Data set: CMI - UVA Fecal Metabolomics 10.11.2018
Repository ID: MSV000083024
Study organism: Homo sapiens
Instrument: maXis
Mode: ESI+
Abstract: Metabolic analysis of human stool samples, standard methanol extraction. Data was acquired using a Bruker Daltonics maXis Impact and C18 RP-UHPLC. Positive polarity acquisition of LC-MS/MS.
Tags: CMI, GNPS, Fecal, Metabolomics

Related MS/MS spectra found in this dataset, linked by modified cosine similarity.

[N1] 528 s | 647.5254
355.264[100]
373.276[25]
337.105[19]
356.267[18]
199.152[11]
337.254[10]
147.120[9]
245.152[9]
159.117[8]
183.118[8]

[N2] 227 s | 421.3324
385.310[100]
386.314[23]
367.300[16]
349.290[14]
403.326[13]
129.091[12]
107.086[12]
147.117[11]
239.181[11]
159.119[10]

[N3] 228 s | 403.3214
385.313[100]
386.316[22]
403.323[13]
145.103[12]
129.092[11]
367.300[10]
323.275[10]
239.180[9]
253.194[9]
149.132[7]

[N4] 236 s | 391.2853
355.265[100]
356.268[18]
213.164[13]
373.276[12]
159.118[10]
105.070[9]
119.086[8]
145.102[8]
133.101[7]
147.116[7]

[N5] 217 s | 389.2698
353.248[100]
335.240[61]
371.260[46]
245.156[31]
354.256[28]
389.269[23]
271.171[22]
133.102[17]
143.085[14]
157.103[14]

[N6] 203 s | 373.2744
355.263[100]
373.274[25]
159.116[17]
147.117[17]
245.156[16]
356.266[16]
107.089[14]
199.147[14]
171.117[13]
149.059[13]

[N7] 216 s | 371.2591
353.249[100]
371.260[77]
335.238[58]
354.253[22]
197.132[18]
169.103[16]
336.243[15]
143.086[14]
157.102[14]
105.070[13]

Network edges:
N2 - N4: 30.047 (+C2H6)
N4 - N5: 2.015 (+H2)
N4 - N6: 18.011 (+H2O)
N1 - N4: 256.240 (+C16H32O2)
N2 - N3: 18.011 (+H2O)
N5 - N7: 18.011 (+H2O)

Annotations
N4: Putatively cholic acid (C24H40O5, [M+H-H2O]+): CC(CCC(=O)O)C1CCC2C3C(O)CC4CC(O)CCC4(C)C3CC(O)C12C The spectrum does not separate it from CC(CCC(=O)O)C1CCC2(O)C3C(O)CC4CC(O)CCC4(C)C3CCC12C. (Steroids and steroid derivatives)
N2: The ion is C26H45O4+. Class: Steroids and steroid derivatives.
N5: The ion is C24H37O4+. Class: Steroids and steroid derivatives. Confidence 1.00.
N6: The ion is C24H37O3+. Class: Steroids and steroid derivatives.
N1: Ion C40H71O6+, likely [M+H]+ of C40H70O6; structure open. Class: Steroids and steroid derivatives.
N3: The ion is C26H43O3+. Class: Steroids and steroid derivatives.
N7: Level 3: related to the [M+H-H2O]+ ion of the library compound, CC(CCC(=O)O)C1CCC2C3CC(=O)C4CC(O)CCC4(C)C3CCC12C, with -H2 (-2.0157 Da). Ion formula C24H35O3+. The link is tentative.
